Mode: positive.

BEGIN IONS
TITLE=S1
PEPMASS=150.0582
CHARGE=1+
56.0500 100 C3H6N+ (C2H6O2S lost)
104.0529 80 C4H10NS+ (CH2O2 lost)
133.0315 60 C5H9O2S+ (NH3 lost)
61.0111 53 C2H5S+ (C3H7NO2 lost)
102.0551 24 C4H8NO2+ (CH4S lost)
150.0569 12 C5H12NO2S+ precursor
87.0266 11 C4H7S+ (CH5NO2 lost)
74.0605 7 C3H8NO+ (C2H4OS lost)
74.0241 7 C2H4NO2+ (C3H8S lost)
84.0449 5 C4H6NO+ (CH6OS lost)
105.0553 3
57.0533 3
134.0344 3
128.0191 3
120.0027 3
85.0287 3 C4H5O2+ (CH7NS lost)
62.9825 2
82.0142 2
END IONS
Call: Level 2: Methionine | C5H11NO2S | [M+H]+ | CSCCC(N)C(=O)O A positional isomer or stereoisomer could give the same spectrum. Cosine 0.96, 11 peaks. RT 0.6 min. Energy setting: 40.

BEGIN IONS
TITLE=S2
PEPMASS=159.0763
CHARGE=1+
70.0656 100 C4H8N+ (C2H3NO3 lost)
113.0710 54 C5H9N2O+ (CH2O2 lost)
159.0742 23
101.0601 16 C5H9O2+ (CH2N2O lost)
114.0549 12 C5H8NO2+ (CH3NO lost)
60.0812 11 C3H10N+ (C3HNO3 lost)
55.0548 8 C4H7+
98.9846 6
115.0867 6 C5H11N2O+ (CO2 lost)
71.0694 4
114.0738 3
86.0601 3
116.0707 3
83.0495 3
131.0186 3
85.0288 2
90.9769 2
96.0444 1
END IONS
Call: The ion is C6H11N2O3+. Class: Carboxylic acids and derivatives. (p = 1.00). RT 0.6 min. Energy setting: 40.

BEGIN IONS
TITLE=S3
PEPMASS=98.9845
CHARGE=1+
98.9843 100 H4O4P+ precursor
80.9740 2 H2O3P+ (H2O lost)
58.9959 1
END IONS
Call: The ion is H4O4P+. Possibly formed in the source. (p = 0.91). RT 0.6 min. Energy setting: 40.

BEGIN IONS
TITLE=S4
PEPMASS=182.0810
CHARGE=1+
136.0754 100 C8H10NO+ (CH2O2 lost)
123.0440 45 C7H7O2+ (C2H5NO lost)
165.0543 42 C9H9O3+ (NH3 lost)
119.0492 32 C8H7O+ (CH5NO2 lost)
91.0546 22 C7H7+ (C2H5NO3 lost)
147.0437 17 C9H7O2+ (H2O + NH3 lost)
95.0494 9 C6H7O+ (C3H5NO2 lost)
105.0336 8
137.0790 8
182.0810 6 C9H12NO3+ precursor
166.0579 4
124.0474 3
120.0519 2
148.0482 2
92.0583 1
103.0544 1
77.0393 1
END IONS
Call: [M+H]+, C9H11NO3, NC(Cc1ccc(O)cc1)C(=O)O, Tyrosine [level 2]. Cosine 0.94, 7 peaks. RT 0.6 min. Energy setting: 40.

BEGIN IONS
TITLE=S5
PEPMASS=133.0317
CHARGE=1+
87.0266 100 C4H7S+ (CH2O2 lost)
74.0241 77
61.0111 62 C2H5S+ (C3H4O2 lost)
133.0316 42 C5H9O2S+ precursor
88.0217 28
88.0396 26
87.0553 15
91.0591 13
85.0285 12 C4H5O2+ (CH4S lost)
58.9956 11 C2H3S+ (C3H6O2 lost)
90.0553 8
85.0110 7 C4H5S+ (CH4O2 lost)
116.0344 7
102.0916 6
105.0008 6 C3H5O2S+ (C2H4 lost)
75.0273 5
74.9902 5 C2H3OS+ (C3H6O lost)
57.0341 4 C3H5O+ (C2H4OS lost)
END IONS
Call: The ion is C5H9O2S+. This ion alone may not settle the call. (p = 0.98). RT 0.6 min. Energy setting: 40.

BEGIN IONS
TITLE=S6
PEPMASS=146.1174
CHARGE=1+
84.0447 100 C4H6NO+ (C3H10O lost)
84.0811 85 C5H10N+ (C2H6O2 lost)
87.0444 74 C4H7O2+ (C3H9N lost)
130.0500 58
146.1172 45 C7H16NO2+ precursor
119.0491 32
60.0813 29 C3H10N+ (C4H6O2 lost)
130.0851 20
72.0812 15 C4H10N+ (C3H6O2 lost)
91.0545 13
101.0712 5
56.0498 4
112.1118 4
88.0477 4
103.0537 3
100.0216 3
102.0552 2
129.1376 2
END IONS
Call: The ion is C7H16NO2+. (p = 1.00). RT 0.6 min. Energy setting: 40.

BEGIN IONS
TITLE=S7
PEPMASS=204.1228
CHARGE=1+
85.0287 100 C4H5O2+ acylcarnitine marker
204.1223 44 C9H18NO4+ precursor
60.0813 14 C3H10N+ protonated trimethylamine
145.0493 12 C6H9O4+ (piece *CC(CC(=O)O)OC(C)=O)
86.0321 4
144.1018 4 C7H14NO2+ (C2H4O2 lost)
57.0340 1
END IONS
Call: Putatively Acetylcarnitine (C9H18NO4, [M]+): CC(=O)OC(CC(=O)O)C[N+](C)(C)C Isomers are not excluded. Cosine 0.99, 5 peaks. RT 0.6 min. Energy setting: 40.

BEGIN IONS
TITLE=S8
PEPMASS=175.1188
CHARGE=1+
70.0656 100 C4H8N+
175.1185 52 C6H15N4O2+ precursor
60.0561 38
116.0706 33 C5H10NO2+ (piece *CCCC(N)C(=O)O)
159.0758 22
72.0812 15 C4H10N+
113.0710 15
130.0974 13 C5H12N3O+ (CH3NO lost)
158.0920 11 C6H12N3O2+ (NH3 lost)
115.0867 4
112.0875 4 C5H10N3+ (CH5NO2 lost)
71.0691 3
114.0552 2
157.1081 2
117.0739 1
71.0497 1 C4H7O+
55.0549 1
END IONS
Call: [M+H]+ of Arginine (C6H14N4O2); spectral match. N=C(N)NCCCC(N)C(=O)O A positional isomer or stereoisomer could give the same spectrum. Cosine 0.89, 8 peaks. RT 0.6 min. Energy setting: 40.

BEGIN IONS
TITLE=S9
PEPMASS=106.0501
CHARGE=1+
60.0449 100 C2H6NO+ (CH2O2 lost)
88.0396 13 C3H6NO2+ (H2O lost)
106.0503 5 C3H8NO3+ precursor
63.0066 2
70.0287 2
61.0846 2
61.0480 2
91.0543 2
60.0815 2
79.0547 1
END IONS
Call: [M+H]+ of C3H7NO3: SERINE, NC(CO)C(=O)O. Class: Carboxylic acids and derivatives. (p = 0.92). RT 0.6 min. Energy setting: 40.
Structure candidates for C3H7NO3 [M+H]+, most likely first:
  SERINE, NC(CO)C(=O)O, p=0.92
  something else, p=0.08

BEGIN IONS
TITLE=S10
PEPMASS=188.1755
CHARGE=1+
72.0812 100 C4H10N+ (piece *CCCCN)
100.0759 61 C5H10NO+ (piece *CCCNC(C)=O)
171.1490 23 C9H19N2O+ (NH3 lost)
188.1752 22 C9H22N3O+ precursor
86.0968 20 C5H12N+
70.0656 11 C4H8N+
84.0812 7 C5H10N+
86.9927 7
117.1023 6 C5H13N2O+ (piece *NCCCNC(C)=O)
105.0032 6
73.0844 4
68.9828 4
116.0704 4
130.0864 4
72.0451 3 C3H6NO+
147.0504 3
126.0915 3
101.0796 2
END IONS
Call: Neutral formula C9H21N3O ([M+H]+); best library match N1-Acetylspermidine, SMILES C(CCCN)NCCCNC(C)=O. RT 0.6 min. Energy setting: 40.

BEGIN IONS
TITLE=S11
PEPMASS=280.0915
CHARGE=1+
221.0183 100 C5H11NaO6P+ (C3H9N lost)
280.0910 92 C8H20NNaO6P+ precursor
104.1072 71 C5H14NO+
149.0231 42
86.0967 21 C5H12N+
222.0271 11
150.0261 8
182.9013 5
57.0706 4
263.2378 3
81.0697 2
244.0095 2
71.0733 2
120.0804 2
60.0813 2 C3H10N+
221.0629 2
105.1110 2
70.0646 2
END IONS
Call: [M+Na]+ of C8H20NO6P. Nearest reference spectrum Glycero-3-phosphocholine, C[N+](C)(C)CCOP(=O)([O-])OCC(O)CO; the fit is partial, so an isomer is as likely. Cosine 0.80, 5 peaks. RT 0.6 min. Energy setting: 40.

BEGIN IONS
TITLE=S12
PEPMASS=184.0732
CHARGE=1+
184.0730 100 C5H15NO4P+ precursor
86.0967 53 C5H12N+ (H3PO4 lost)
124.9997 48 C2H6O4P+ (C3H9N lost)
60.0813 11 C3H10N+
98.9844 8 H4O4P+ (C5H11N lost)
71.0734 5
87.1004 3
104.1072 2
126.0036 1
56.0500 1
END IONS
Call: The ion is C5H15NO4P+. (p = 1.00). RT 0.6 min. Energy setting: 40.
Structure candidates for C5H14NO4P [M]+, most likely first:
  Phosphocholine, C[N+](C)(C)CCOP(=O)([O-])O, p=0.48
  something else, p=0.52

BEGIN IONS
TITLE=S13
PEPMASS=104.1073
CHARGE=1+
104.1071 100 C5H14NO+ precursor
60.0813 32 C3H10N+ (C2H4O lost)
61.0112 4
58.0657 3 C3H8N+ (C2H6O lost)
56.0501 1 C3H6N+ (C2H8O lost)
61.0846 1
73.0471 1
59.0736 1
END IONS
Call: The ion is C5H14NO+. Possibly formed in the source. (p = 1.00). RT 0.6 min. Energy setting: 40.

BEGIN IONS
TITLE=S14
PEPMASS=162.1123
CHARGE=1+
162.1121 100 C7H16NO3+ precursor
103.0391 30 C4H7O3+ (C3H9N lost)
60.0813 23 C3H10N+
85.0287 12 C4H5O2+ (C3H11NO lost)
102.0915 10 C5H12NO+ (C2H4O2 lost)
133.0285 3
135.0446 2
84.0449 2 C4H6NO+ (C3H10O2 lost)
57.0339 2 C3H5O+
104.0427 1
77.0390 1
60.0449 1
95.0496 1
121.0647 1
116.0707 1
156.9743 1
58.9957 1
116.0162 1
END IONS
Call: The ion is C7H16NO3+. (p = 1.00). RT 0.6 min. Energy setting: 40.

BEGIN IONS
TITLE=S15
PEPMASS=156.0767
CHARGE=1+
110.0714 100 C5H8N3+ histidine immonium
156.0764 19 C6H10N3O2+ precursor
83.0605 7 C4H7N2+ (piece *Cc1cnc[nH]1)
95.0606 7 C5H7N2+ (CH3NO2 lost)
93.0452 5 C5H5N2+ (CH5NO2 lost)
111.0744 5
58.0657 4
82.0533 2
110.0981 1
138.9638 1
END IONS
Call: histidine, C6H9N3O2, [M+H]+, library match (level 2). SMILES C(N)(Cc1cnc[nH]1)C(=O)O Regioisomers cannot be ruled out by MS2. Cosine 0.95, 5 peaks. RT 0.6 min. Energy setting: 40.

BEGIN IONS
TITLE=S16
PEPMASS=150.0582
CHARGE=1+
56.0500 100 C3H6N+ (C2H6O2S lost)
104.0529 82 C4H10NS+ (CH2O2 lost)
133.0315 60 C5H9O2S+ (NH3 lost)
61.0111 52 C2H5S+ (C3H7NO2 lost)
102.0551 25 C4H8NO2+ (CH4S lost)
150.0576 12 C5H12NO2S+ precursor
87.0266 11 C4H7S+ (CH5NO2 lost)
74.0604 7 C3H8NO+ (C2H4OS lost)
74.0240 7 C2H4NO2+ (C3H8S lost)
105.0555 4
134.0345 4
84.0447 3 C4H6NO+ (CH6OS lost)
57.0532 3
85.0287 3 C4H5O2+ (CH7NS lost)
128.0194 2
105.0369 1 C4H9OS+ (CH3NO lost)
105.0009 1
82.0142 1
END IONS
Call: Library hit: Methionine; C5H11NO2S; [M+H]+; CSCCC(N)C(=O)O. Stereochemistry is not determined. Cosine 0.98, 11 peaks. RT 0.6 min. Energy setting: 40.

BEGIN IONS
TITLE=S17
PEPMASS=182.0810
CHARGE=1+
136.0754 100 C8H10NO+ (CH2O2 lost)
165.0543 44 C9H9O3+ (NH3 lost)
123.0440 42 C7H7O2+ (C2H5NO lost)
119.0491 31 C8H7O+ (CH5NO2 lost)
91.0545 21 C7H7+ (C2H5NO3 lost)
105.0336 20 C7H5O+ (C2H7NO2 lost)
147.0437 18 C9H7O2+ (H2O + NH3 lost)
95.0494 10 C6H7O+ (C3H5NO2 lost)
137.0789 7
182.0810 6 C9H12NO3+ precursor
166.0574 4
156.9741 3
124.0474 2
120.0520 2
148.0470 2
113.9640 2
121.0648 1
92.0578 1
END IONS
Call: The ion is C9H12NO3+. Class: Carboxylic acids and derivatives. (p = 1.00). RT 0.6 min. Energy setting: 40.

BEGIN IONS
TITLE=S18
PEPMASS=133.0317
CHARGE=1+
87.0266 100 C4H7S+ (CH2O2 lost)
61.0112 66 C2H5S+ (C3H4O2 lost)
133.0315 45 C5H9O2S+ precursor
74.0241 26
85.0286 13 C4H5O2+ (CH4S lost)
58.9956 12 C2H3S+ (C3H6O2 lost)
88.0205 11
88.0400 9
85.0110 8 C4H5S+ (CH4O2 lost)
105.0006 6 C3H5O2S+ (C2H4 lost)
87.0538 6
53.0390 5 C4H5+ (CH4O2S lost)
77.0064 5 C2H5OS+ (C3H4O lost)
74.9904 5 C2H3OS+ (C3H6O lost)
57.0342 5 C3H5O+ (C2H4OS lost)
91.0593 5
105.0367 5 C4H9OS+ (CO lost)
75.0266 4
END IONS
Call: The ion is C5H9O2S+. (p = 1.00). RT 0.6 min. Energy setting: 40.

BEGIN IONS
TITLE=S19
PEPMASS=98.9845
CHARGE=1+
98.9844 100 H4O4P+ precursor
80.9740 2 H2O3P+ (H2O lost)
81.0704 1
END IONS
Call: The ion is H4O4P+. Possibly formed in the source. (p = 0.91). RT 0.6 min. Energy setting: 40.

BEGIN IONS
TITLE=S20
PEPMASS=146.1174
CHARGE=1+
84.0448 100 C4H6NO+ (C3H10O lost)
84.0812 98 C5H10N+ (C2H6O2 lost)
87.0445 63 C4H7O2+ (C3H9N lost)
130.0500 60
146.1176 36 C7H16NO2+ precursor
119.0494 33
60.0813 30 C3H10N+ (C4H6O2 lost)
72.0812 27 C4H10N+ (C3H6O2 lost)
130.0852 26
91.0543 21
112.1117 7
103.0543 5
86.9918 5
100.0205 5
101.0698 4
58.9441 4
END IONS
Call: The ion is C7H16NO2+. (p = 1.00). RT 0.6 min. Energy setting: 40.

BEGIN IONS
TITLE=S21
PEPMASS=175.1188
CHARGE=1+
70.0656 100 C4H8N+
175.1185 48 C6H15N4O2+ precursor
60.0561 36
116.0706 33 C5H10NO2+ (CH5N3 lost)
159.0760 20
113.0709 15
130.0974 14 C5H12N3O+ (CH3NO lost)
158.0921 11 C6H12N3O2+ (NH3 lost)
72.0813 8 C4H10N+
84.9601 7
56.9653 5
112.0880 5 C5H10N3+ (CH5NO2 lost)
100.9911 4
115.0870 4
156.9749 3
165.0085 3
71.0691 3
114.0551 3
END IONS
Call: [M+H]+ of C6H14N4O2. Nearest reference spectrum Arginine, N=C(N)NCCCC(N)C(=O)O; the fit is partial, so an isomer is as likely. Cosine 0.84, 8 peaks. RT 0.6 min. Energy setting: 40.

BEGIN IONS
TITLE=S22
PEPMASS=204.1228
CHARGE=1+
85.0287 100 C4H5O2+ acylcarnitine marker
204.1222 42 C9H18NO4+ precursor
60.0813 14 C3H10N+ protonated trimethylamine
145.0492 12 C6H9O4+ (piece *CC(CC(=O)O)OC(C)=O)
86.0321 4
144.1015 3 C7H14NO2+ (C2H4O2 lost)
112.1124 3
129.1378 2
84.0810 2
133.0068 1
130.1427 1
113.1154 1
57.0341 1
149.0231 1
END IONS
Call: Putatively Acetylcarnitine (C9H18NO4, [M]+): CC(=O)OC(CC(=O)O)C[N+](C)(C)C Lipid shorthand: CAR 2:0. Stereochemistry is not determined. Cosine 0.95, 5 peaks. RT 0.6 min. Energy setting: 40.

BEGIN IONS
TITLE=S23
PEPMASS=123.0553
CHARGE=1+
123.0554 100 C6H7N2O+ precursor
80.0498 22 C5H6N+ (HNCO lost)
95.0494 7
96.0444 5 C5H6NO+ (HCN lost)
78.0341 2 C5H4N+ (CH3NO lost)
106.0288 2 C6H4NO+ (NH3 lost)
79.0549 2
77.0391 1
81.0703 1
53.0391 1 C4H5+ (C2H2N2O lost)
81.0535 1
END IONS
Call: C6H6N2O, seen as [M+H]+. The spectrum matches Nicotinamide, NC(=O)c1cccnc1 (MSI level 2). A positional isomer or stereoisomer could give the same spectrum. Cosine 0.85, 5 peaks. RT 0.6 min. Energy setting: 40.

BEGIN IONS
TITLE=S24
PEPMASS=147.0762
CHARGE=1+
84.0447 100 C4H6NO+ (CH5NO2 lost)
130.0498 29 C5H8NO3+ (NH3 lost)
84.0811 21
102.0552 21 C4H8NO2+ (CH3NO lost)
119.0497 6
130.0857 4
56.0500 4 C3H6N+ (C2H5NO3 lost)
147.0795 4
91.0544 3
86.9921 2
74.0063 2
85.0288 2 C4H5O2+ (CH6N2O lost)
105.0025 1
120.0505 1
131.0899 1
END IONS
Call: Putatively Glutamine (C5H10N2O3, [M+H]+): N=C(O)CCC(N)C(=O)O Isomers are not excluded. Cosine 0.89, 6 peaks. RT 0.6 min. Energy setting: 40.

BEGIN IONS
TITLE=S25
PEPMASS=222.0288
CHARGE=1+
222.0304 100 C5H14KNO4P+ precursor
162.9553 65 C2H5KO4P+ (C3H9N lost)
86.0966 60 C5H12N+
209.0120 42
156.9742 24
58.0658 19 C3H8N+ dimethyliminium
119.0495 18
91.0545 14
207.0326 14
135.0436 13
176.0461 12
178.1231 11
158.0371 11
199.0216 10
138.9643 10
149.0231 8
70.0659 8 C4H8N+
71.0725 8
END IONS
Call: [M+K]+ of C5H14NO4P: Phosphocholine, C[N+](C)(C)CCOP(=O)([O-])O. (p = 0.96). RT 0.6 min. Energy setting: 40.
Structure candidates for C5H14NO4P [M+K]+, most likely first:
  Phosphocholine, C[N+](C)(C)CCOP(=O)([O-])O, p=0.96
  something else, p=0.04

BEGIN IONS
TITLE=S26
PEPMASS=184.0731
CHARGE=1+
184.0729 100 C5H15NO4P+ precursor
86.0967 51 C5H12N+ (H3PO4 lost)
124.9997 46 C2H6O4P+ (C3H9N lost)
60.0813 11 C3H10N+
98.9843 7 H4O4P+ (C5H11N lost)
71.0734 5
104.1071 2 C5H14NO+ (HPO3 lost)
87.1005 2
106.0364 1
156.9743 1
126.0038 1
105.0334 1
125.0326 1
56.0502 1
END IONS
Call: The ion is C5H15NO4P+. (p = 1.00). RT 0.6 min. Energy setting: 40.
Structure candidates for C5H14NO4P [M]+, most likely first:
  Phosphocholine, C[N+](C)(C)CCOP(=O)([O-])O, p=0.48
  something else, p=0.52

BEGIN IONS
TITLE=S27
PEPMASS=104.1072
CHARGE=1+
104.1071 100 C5H14NO+ precursor
60.0813 31 C3H10N+ (C2H4O lost)
61.0112 4
58.0656 3 C3H8N+ (C2H6O lost)
73.0473 3
56.0500 2 C3H6N+ (C2H8O lost)
91.0577 1
68.9825 1
86.9927 1
59.0739 1
61.0846 1
END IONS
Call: The ion is C5H14NO+. Possibly formed in the source. (p = 0.99). RT 0.6 min. Energy setting: 40.

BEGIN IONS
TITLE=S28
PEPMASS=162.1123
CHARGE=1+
162.1122 100 C7H16NO3+ precursor
103.0391 31 C4H7O3+ (C3H9N lost)
60.0813 26 C3H10N+
85.0287 13 C4H5O2+ (C3H11NO lost)
102.0917 9 C5H12NO+ (C2H4O2 lost)
133.0282 9
135.0447 7
84.0446 5 C4H6NO+ (C3H10O2 lost)
77.0392 4 C6H5+ (CH11NO3 lost)
84.9599 4
121.0648 4
95.0491 2 C6H7O+ (CH9NO2 lost)
79.0542 2 C6H7+ (CH9NO3 lost)
57.0340 2 C3H5O+
57.0704 2 C4H9+
116.0703 2 C5H10NO2+ (C2H6O lost)
145.0346 2
53.0390 1 C4H5+
END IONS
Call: The ion is C7H16NO3+. (p = 1.00). RT 0.7 min. Energy setting: 40.

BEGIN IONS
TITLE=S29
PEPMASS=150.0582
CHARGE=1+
56.0500 100 C3H6N+ (C2H6O2S lost)
104.0529 88 C4H10NS+ (CH2O2 lost)
133.0315 63 C5H9O2S+ (NH3 lost)
61.0111 51 C2H5S+ (C3H7NO2 lost)
102.0551 26 C4H8NO2+ (CH4S lost)
150.0584 13 C5H12NO2S+ precursor
87.0266 12 C4H7S+ (CH5NO2 lost)
74.0605 8 C3H8NO+ (C2H4OS lost)
74.0240 7 C2H4NO2+ (C3H8S lost)
84.0447 4 C4H6NO+ (CH6OS lost)
105.0558 4
134.0345 4
85.0286 3 C4H5O2+ (CH7NS lost)
57.0533 3
105.0369 1 C4H9OS+ (CH3NO lost)
128.0193 1
105.0010 1
75.0268 1
END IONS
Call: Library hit: Methionine; C5H11NO2S; [M+H]+; CSCCC(N)C(=O)O. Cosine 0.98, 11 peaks. RT 0.7 min. Energy setting: 40.

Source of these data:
Sample origin: Homo sapiens
MS platform: Thermo Q Exactive HF-X Orbitrap
This injection: material: gastric cancer cells; strain: SNU-668 Erastin-resistant; method: positive ion mode; genotype: ESRP1 knockdown (shRNA); chromatography: Reversed phase; ACQUITY UPLC HSS T3 (100 x 2.1 mm, 1.8 µm); treatment: Knockout
Data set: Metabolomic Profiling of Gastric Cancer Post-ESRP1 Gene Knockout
